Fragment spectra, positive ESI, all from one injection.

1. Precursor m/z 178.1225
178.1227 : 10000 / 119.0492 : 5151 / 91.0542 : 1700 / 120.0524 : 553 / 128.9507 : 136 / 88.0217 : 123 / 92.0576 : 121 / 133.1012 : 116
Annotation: The ion is C11H16NO+. Observed at 364 s.
Peaks: 91.0542: C7H7+ (loss of C4H9NO); 119.0492: C8H7O+ (loss of C3H9N); 178.1227: precursor

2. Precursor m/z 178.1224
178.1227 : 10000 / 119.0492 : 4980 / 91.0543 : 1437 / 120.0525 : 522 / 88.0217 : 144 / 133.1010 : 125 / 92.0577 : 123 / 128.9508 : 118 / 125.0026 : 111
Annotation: The ion is C11H16NO+. Observed at 305 s.
Peaks: 91.0543: C7H7+ (loss of C4H9NO); 119.0492: C8H7O+ (loss of C3H9N); 178.1227: precursor

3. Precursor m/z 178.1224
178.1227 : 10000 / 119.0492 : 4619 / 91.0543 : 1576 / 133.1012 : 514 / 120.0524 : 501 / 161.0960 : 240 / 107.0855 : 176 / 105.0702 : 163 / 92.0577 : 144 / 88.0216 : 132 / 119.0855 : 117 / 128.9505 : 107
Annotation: The ion is C11H16NO+. Observed at 300 s.
Peaks: 91.0543: C7H7+ (loss of C4H9NO); 119.0492: C8H7O+ (loss of C3H9N); 133.1012: C10H13+ (loss of CH3NO); 161.0960: C11H13O+ (loss of NH3); 178.1227: precursor

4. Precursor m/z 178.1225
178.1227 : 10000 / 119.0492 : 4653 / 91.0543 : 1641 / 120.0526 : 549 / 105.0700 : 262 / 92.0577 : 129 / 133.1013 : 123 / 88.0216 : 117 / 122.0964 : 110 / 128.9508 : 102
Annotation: The ion is C11H16NO+. Observed at 359 s.
Peaks: 91.0543: C7H7+ (loss of C4H9NO); 105.0700: C8H9+ (loss of C3H7NO); 119.0492: C8H7O+ (loss of C3H9N); 178.1227: precursor

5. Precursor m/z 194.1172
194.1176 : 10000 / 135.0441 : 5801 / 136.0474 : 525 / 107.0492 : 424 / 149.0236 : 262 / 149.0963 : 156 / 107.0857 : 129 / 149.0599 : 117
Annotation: The ion is C11H16NO2+. Observed at 350 s.
Peaks: 107.0492: C7H7O+ (loss of C4H9NO); 135.0441: C8H7O2+ (loss of C3H9N); 194.1176: precursor

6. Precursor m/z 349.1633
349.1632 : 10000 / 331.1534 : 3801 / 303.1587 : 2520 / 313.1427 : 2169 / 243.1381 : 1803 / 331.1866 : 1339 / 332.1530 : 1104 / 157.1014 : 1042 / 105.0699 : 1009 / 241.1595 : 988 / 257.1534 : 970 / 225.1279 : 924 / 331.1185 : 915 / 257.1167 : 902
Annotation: The ion is C19H25O6+. Observed at 348 s.
Peaks: 105.0699: C8H9+; 157.1014: C12H13+; 225.1279: C16H17O+; 241.1595: C17H21O+; 243.1381: C16H19O2+; 257.1167: C16H17O3+ (loss of C3H8O3); 257.1534: C17H21O2+ (loss of C2H4O4); 303.1587: C18H23O4+ (loss of CH2O2); 313.1427: C19H21O4+ (loss of 2 H2O); 331.1534: C19H23O5+ (loss of H2O); 349.1632: precursor

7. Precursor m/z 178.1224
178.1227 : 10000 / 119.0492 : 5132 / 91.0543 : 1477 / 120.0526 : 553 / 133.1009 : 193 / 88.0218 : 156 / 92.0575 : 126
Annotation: The ion is C11H16NO+. Observed at 324 s.
Peaks: 91.0543: C7H7+ (loss of C4H9NO); 119.0492: C8H7O+ (loss of C3H9N); 178.1227: precursor

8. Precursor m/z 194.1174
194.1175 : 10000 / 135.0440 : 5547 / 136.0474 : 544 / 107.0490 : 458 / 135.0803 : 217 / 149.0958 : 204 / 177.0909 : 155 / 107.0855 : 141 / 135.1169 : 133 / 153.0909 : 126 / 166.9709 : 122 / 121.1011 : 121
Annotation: The ion is C11H16NO2+. Observed at 308 s.
Peaks: 107.0490: C7H7O+ (loss of C4H9NO); 135.0440: C8H7O2+ (loss of C3H9N); 194.1175: precursor

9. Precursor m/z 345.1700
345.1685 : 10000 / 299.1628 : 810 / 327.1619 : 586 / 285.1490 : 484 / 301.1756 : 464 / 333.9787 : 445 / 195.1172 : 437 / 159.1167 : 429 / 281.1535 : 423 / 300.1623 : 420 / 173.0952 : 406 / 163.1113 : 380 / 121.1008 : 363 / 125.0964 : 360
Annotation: The ion is C20H25O5+. Observed at 365 s.
Structure candidates, most likely first: CC(C)C1CC2OC23C2(C)CCC4=C(COC4=O)C2CC2OC23C1=O as [M+H]+, p=0.17; CC1CC2(C)C(CC3OC34C(C)C3(C)OC3C3OC324)C2=C1C(=O)OC2 as [M+H]+, p=0.12; Nodosin, C=C1C(=O)C23CC1CC(O)C2C12COC(O)C1C(C)(C)CCC2OC3=O as [M+H-H2O]+, p=0.09; Enmein, C=C1C(=O)C23CC1CCC2C12COC(O)C1C(C)(C)C(O)CC2OC3=O as [M+H-H2O]+, p=0.04; C=C1CC23CC1CCC2C12CCC4OC1OC(=O)C4(C)C2C3C(=O)O as [M+H]+, p=0.04; none of these, p=0.54
Peaks: 121.1008: C9H13+; 125.0964: C8H13O+; 159.1167: C12H15+; 163.1113: C11H15O+; 173.0952: C12H13O+; 195.1172: C15H15+; 281.1535: C19H21O2+ (loss of CH2O2 + H2O); 285.1490: C18H21O3+ (loss of C2H4O2); 299.1628: C19H23O3+ (loss of CH2O2); 345.1685: precursor

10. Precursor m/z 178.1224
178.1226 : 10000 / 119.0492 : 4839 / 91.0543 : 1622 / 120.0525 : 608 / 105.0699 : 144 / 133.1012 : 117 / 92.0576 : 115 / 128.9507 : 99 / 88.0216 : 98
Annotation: The ion is C11H16NO+. Observed at 353 s.
Peaks: 91.0543: C7H7+ (loss of C4H9NO); 119.0492: C8H7O+ (loss of C3H9N); 178.1226: precursor

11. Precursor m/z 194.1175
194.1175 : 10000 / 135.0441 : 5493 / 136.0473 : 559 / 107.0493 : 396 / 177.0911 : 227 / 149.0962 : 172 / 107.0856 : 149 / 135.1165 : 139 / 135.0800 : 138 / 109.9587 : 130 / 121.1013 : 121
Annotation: The ion is C11H16NO2+. Observed at 314 s.
Peaks: 107.0493: C7H7O+ (loss of C4H9NO); 135.0441: C8H7O2+ (loss of C3H9N); 177.0911: C11H13O2+ (loss of NH3); 194.1175: precursor

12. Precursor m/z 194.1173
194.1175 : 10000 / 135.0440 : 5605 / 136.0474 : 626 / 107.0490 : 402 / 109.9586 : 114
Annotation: The ion is C11H16NO2+. Observed at 362 s.
Peaks: 107.0490: C7H7O+ (loss of C4H9NO); 135.0440: C8H7O2+ (loss of C3H9N); 194.1175: precursor

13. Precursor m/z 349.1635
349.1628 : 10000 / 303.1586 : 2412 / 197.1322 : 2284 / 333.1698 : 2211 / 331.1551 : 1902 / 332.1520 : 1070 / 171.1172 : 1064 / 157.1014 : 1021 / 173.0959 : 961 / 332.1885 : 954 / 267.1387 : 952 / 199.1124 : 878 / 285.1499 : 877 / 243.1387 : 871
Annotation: The ion is C19H25O6+. Observed at 360 s.
Peaks: 157.1014: C12H13+; 171.1172: C13H15+; 173.0959: C12H13O+; 197.1322: C15H17+; 199.1124: C14H15O+; 243.1387: C16H19O2+; 267.1387: C18H19O2+ (loss of CH6O4); 285.1499: C18H21O3+ (loss of CH2O2 + H2O); 303.1586: C18H23O4+ (loss of CH2O2); 331.1551: C19H23O5+ (loss of H2O); 349.1628: precursor

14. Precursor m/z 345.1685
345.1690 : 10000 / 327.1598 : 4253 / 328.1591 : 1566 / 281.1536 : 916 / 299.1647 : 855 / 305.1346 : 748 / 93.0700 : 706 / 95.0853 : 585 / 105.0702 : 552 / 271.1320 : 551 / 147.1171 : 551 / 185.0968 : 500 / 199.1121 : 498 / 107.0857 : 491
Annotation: The ion is C20H25O5+. Observed at 341 s.
Structure candidates for C20H24O5 [M+H]+, most likely first: CC1CC2(C)C(CC3OC34C(C)C3(C)OC3C3OC324)C2=C1C(=O)OC2, p=0.20; CC(C)C1CC2OC23C2(C)CCC4=C(COC4=O)C2CC2OC23C1=O, p=0.12; CC1C2OC(C3=CCOC3=O)CC1(C)C1CCC=C3C(=O)OC2C31C, p=0.09; CC1C2OC(C3=CC(=O)OC3)CC1(C)C1CCC=C3C(=O)OC2C31C, p=0.05; none of these, p=0.54
Peaks: 93.0700: C7H9+; 95.0853: C7H11+; 105.0702: C8H9+; 107.0857: C8H11+; 147.1171: C11H15+; 185.0968: C13H13O+; 199.1121: C14H15O+; 271.1320: C17H19O3+ (loss of C3H6O2); 281.1536: C19H21O2+ (loss of CH2O2 + H2O); 299.1647: C19H23O3+ (loss of CH2O2); 327.1598: C20H23O4+ (loss of H2O); 345.1690: precursor

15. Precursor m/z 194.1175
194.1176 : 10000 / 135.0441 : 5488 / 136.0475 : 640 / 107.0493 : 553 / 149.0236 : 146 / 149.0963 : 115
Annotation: The ion is C11H16NO2+. Observed at 344 s.
Peaks: 107.0493: C7H7O+ (loss of C4H9NO); 135.0441: C8H7O2+ (loss of C3H9N); 194.1176: precursor

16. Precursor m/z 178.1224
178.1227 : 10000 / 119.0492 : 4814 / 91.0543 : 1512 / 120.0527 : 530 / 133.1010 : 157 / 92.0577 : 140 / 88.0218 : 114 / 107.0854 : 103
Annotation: The ion is C11H16NO+. Observed at 318 s.
Peaks: 91.0543: C7H7+ (loss of C4H9NO); 119.0492: C8H7O+ (loss of C3H9N); 178.1227: precursor

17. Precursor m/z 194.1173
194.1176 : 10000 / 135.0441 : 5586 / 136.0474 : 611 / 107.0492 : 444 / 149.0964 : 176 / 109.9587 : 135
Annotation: The ion is C11H16NO2+. Observed at 355 s.
Peaks: 107.0492: C7H7O+ (loss of C4H9NO); 135.0441: C8H7O2+ (loss of C3H9N); 194.1176: precursor

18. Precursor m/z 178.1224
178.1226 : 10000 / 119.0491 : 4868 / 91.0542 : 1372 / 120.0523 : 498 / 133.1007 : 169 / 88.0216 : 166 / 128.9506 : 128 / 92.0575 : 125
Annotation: The ion is C11H16NO+. Observed at 329 s.
Peaks: 91.0542: C7H7+ (loss of C4H9NO); 119.0491: C8H7O+ (loss of C3H9N); 178.1226: precursor

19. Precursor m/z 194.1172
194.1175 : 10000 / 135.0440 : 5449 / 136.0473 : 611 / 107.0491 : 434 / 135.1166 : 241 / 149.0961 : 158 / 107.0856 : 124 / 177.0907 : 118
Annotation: The ion is C11H16NO2+. Observed at 326 s.
Peaks: 107.0491: C7H7O+ (loss of C4H9NO); 135.0440: C8H7O2+ (loss of C3H9N); 135.1166: C10H15+ (loss of CHNO2); 194.1175: precursor

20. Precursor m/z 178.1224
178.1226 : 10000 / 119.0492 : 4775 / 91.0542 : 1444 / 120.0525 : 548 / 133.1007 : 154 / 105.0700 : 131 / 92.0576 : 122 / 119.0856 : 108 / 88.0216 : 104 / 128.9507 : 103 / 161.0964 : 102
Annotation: The ion is C11H16NO+. Observed at 311 s.
Peaks: 91.0542: C7H7+ (loss of C4H9NO); 119.0492: C8H7O+ (loss of C3H9N); 178.1226: precursor

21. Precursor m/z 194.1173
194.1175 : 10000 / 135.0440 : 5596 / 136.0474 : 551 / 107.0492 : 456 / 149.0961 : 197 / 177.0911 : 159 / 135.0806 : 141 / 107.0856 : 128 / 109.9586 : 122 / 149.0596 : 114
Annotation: The ion is C11H16NO2+. Observed at 302 s.
Peaks: 107.0492: C7H7O+ (loss of C4H9NO); 135.0440: C8H7O2+ (loss of C3H9N); 194.1175: precursor

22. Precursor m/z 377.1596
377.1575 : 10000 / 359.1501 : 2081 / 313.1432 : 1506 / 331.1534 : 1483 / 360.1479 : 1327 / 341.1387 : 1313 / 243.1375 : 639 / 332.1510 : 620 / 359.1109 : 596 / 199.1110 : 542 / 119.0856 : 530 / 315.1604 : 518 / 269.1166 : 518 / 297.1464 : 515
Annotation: The ion is C20H25O7+. Observed at 315 s.
Peaks: 119.0856: C9H11+; 199.1110: C14H15O+; 243.1375: C16H19O2+; 269.1166: C17H17O3+; 313.1432: C19H21O4+ (loss of CH2O2 + H2O); 315.1604: C19H23O4+ (loss of CH2O3); 331.1534: C19H23O5+ (loss of CH2O2); 341.1387: C20H21O5+ (loss of 2 H2O); 359.1501: C20H23O6+ (loss of H2O); 377.1575: precursor

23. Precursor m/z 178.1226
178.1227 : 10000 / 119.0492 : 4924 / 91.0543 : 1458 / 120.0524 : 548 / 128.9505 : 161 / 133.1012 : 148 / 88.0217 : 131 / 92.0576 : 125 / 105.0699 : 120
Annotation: The ion is C11H16NO+. Observed at 347 s.
Peaks: 91.0543: C7H7+ (loss of C4H9NO); 119.0492: C8H7O+ (loss of C3H9N); 178.1227: precursor

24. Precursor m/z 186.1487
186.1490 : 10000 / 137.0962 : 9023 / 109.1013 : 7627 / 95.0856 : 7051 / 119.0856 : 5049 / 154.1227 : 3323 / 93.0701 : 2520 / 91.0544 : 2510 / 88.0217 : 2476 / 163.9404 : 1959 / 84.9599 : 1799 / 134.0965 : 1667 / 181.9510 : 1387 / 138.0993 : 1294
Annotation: Likely formula C10H19NO2 ([M+H]+, ion C10H20NO2+). Observed at 344 s.
Structure candidates for C10H19NO2 [M+H]+, most likely first: methyl 2-[1-(aminomethyl)cyclohexyl]acetate, COC(=O)CC1(CN)CCCCC1, p=0.47; none of these, p=0.53
Peaks: 91.0544: C7H7+ (loss of C3H13NO2); 93.0701: C7H9+ (loss of C3H11NO2); 95.0856: C7H11+ (loss of C3H9NO2); 109.1013: C8H13+ (loss of C2H7NO2); 119.0856: C9H11+ (loss of CH9NO2); 134.0965: C9H12N+ (loss of CH8O2); 137.0962: C9H13O+ (loss of CH7NO); 154.1227: C9H16NO+ (loss of CH4O); 186.1490: precursor

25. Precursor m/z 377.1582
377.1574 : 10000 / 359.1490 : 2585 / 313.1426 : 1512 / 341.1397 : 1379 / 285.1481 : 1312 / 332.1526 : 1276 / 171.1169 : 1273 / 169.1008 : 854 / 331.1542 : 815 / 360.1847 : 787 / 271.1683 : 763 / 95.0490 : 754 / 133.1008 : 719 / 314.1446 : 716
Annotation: Likely formula C20H24O7 ([M+H]+, ion C20H25O7+). Observed at 324 s.
Structure candidates for C20H24O7 [M+H]+, most likely first: Ailanthone, C=C1C(O)C2(O)OCC34C(CC5C(C)=CC(=O)C(O)C5(C)C23)OC(=O)CC14, p=0.44; Shinjudilactone, CC1=CC(=O)C(O)C2(C)C1CC1OC(=O)CC3C(C)C4(O)C(=O)OCC13C42, p=0.04; CC1CC2OC(=O)C13CCC14CC(OC1=O)C1OC1(C)C1CC2(O)C3C14O, p=0.03; none of these, p=0.49
Peaks: 95.0490: C6H7O+; 133.1008: C10H13+; 169.1008: C13H13+; 171.1169: C13H15+; 271.1683: C18H23O2+; 285.1481: C18H21O3+ (loss of C2H4O4); 313.1426: C19H21O4+ (loss of CH2O2 + H2O); 331.1542: C19H23O5+ (loss of CH2O2); 341.1397: C20H21O5+ (loss of 2 H2O); 359.1490: C20H23O6+ (loss of H2O); 377.1574: precursor

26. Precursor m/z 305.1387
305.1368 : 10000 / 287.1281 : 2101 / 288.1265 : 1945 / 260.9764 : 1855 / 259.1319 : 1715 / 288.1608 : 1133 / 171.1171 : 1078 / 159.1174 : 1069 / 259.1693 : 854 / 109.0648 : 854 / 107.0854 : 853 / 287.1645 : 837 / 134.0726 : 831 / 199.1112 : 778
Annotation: The ion is C17H21O5+. Observed at 305 s.
Structure candidates for C17H20O5 [M+H]+, most likely first: Bigelovin, C=C1C(=O)OC2CC(C)C3C=CC(=O)C3(C)C(OC(C)=O)C12, p=0.39; CC1=C(C)C2OC1C1(CC(=O)O)C3CC4OC(=O)C21C4(C)C3, p=0.03; none of these, p=0.58
Peaks: 107.0854: C8H11+; 109.0648: C7H9O+; 134.0726: C9H10O+•; 159.1174: C12H15+; 171.1171: C13H15+; 199.1112: C14H15O+; 259.1319: C16H19O3+ (loss of CH2O2); 287.1281: C17H19O4+ (loss of H2O); 305.1368: precursor

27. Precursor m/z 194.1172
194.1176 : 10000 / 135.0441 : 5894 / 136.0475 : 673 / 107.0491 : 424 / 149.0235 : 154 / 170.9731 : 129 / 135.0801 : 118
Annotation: The ion is C11H16NO2+. Observed at 338 s.
Peaks: 107.0491: C7H7O+ (loss of C4H9NO); 135.0441: C8H7O2+ (loss of C3H9N); 194.1176: precursor

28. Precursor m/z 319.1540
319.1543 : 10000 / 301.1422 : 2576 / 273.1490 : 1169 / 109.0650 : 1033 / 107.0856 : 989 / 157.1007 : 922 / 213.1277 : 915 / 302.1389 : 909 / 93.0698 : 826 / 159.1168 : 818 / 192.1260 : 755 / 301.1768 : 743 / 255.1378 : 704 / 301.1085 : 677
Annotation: The ion is C18H23O5+. Observed at 351 s.
Peaks: 93.0698: C7H9+; 107.0856: C8H11+; 109.0650: C7H9O+; 157.1007: C12H13+; 159.1168: C12H15+; 213.1277: C15H17O+; 255.1378: C17H19O2+ (loss of CH2O2 + H2O); 273.1490: C17H21O3+ (loss of CH2O2); 301.1422: C18H21O4+ (loss of H2O); 319.1543: precursor

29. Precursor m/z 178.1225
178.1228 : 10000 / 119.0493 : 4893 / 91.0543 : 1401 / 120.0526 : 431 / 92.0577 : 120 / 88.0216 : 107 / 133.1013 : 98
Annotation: The ion is C11H16NO+. Observed at 341 s.
Peaks: 91.0543: C7H7+ (loss of C4H9NO); 119.0493: C8H7O+ (loss of C3H9N); 178.1228: precursor

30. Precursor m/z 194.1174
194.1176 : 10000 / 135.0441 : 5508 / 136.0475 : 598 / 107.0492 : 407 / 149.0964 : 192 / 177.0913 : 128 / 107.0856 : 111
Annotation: The ion is C11H16NO2+. Observed at 332 s.
Peaks: 107.0492: C7H7O+ (loss of C4H9NO); 135.0441: C8H7O2+ (loss of C3H9N); 194.1176: precursor

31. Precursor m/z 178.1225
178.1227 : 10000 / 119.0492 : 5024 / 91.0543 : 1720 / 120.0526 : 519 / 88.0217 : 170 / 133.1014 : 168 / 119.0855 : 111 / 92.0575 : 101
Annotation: The ion is C11H16NO+. Observed at 335 s.
Peaks: 91.0543: C7H7+ (loss of C4H9NO); 119.0492: C8H7O+ (loss of C3H9N); 178.1227: precursor

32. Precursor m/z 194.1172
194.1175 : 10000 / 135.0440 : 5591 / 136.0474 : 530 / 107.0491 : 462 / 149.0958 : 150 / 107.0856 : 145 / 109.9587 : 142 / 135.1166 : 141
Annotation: The ion is C11H16NO2+. Observed at 320 s.
Peaks: 107.0491: C7H7O+ (loss of C4H9NO); 135.0440: C8H7O2+ (loss of C3H9N); 194.1175: precursor

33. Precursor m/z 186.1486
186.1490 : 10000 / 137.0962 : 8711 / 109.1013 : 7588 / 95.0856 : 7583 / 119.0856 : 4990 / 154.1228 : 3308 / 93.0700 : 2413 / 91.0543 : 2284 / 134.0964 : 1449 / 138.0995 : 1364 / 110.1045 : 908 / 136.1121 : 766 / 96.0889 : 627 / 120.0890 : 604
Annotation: The ion is C10H20NO2+. Observed at 350 s.
Peaks: 91.0543: C7H7+ (loss of C3H13NO2); 93.0700: C7H9+ (loss of C3H11NO2); 95.0856: C7H11+ (loss of C3H9NO2); 109.1013: C8H13+ (loss of C2H7NO2); 119.0856: C9H11+ (loss of CH9NO2); 134.0964: C9H12N+ (loss of CH8O2); 136.1121: C9H14N+ (loss of CH6O2); 137.0962: C9H13O+ (loss of CH7NO); 154.1228: C9H16NO+ (loss of CH4O); 186.1490: precursor

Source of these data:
Source given for the study: environmental samples
Acquired on: Q Exactive
Study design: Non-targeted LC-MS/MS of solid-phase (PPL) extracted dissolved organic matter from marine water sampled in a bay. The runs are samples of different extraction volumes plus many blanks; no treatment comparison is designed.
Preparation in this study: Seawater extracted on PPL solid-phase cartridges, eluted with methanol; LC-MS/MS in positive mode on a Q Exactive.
Method: positive mode
Extract: PPL solid-phase extraction
Material: seawater dissolved organic matter
Study: Marine DOM Hawaii K-Bay Survey
Repository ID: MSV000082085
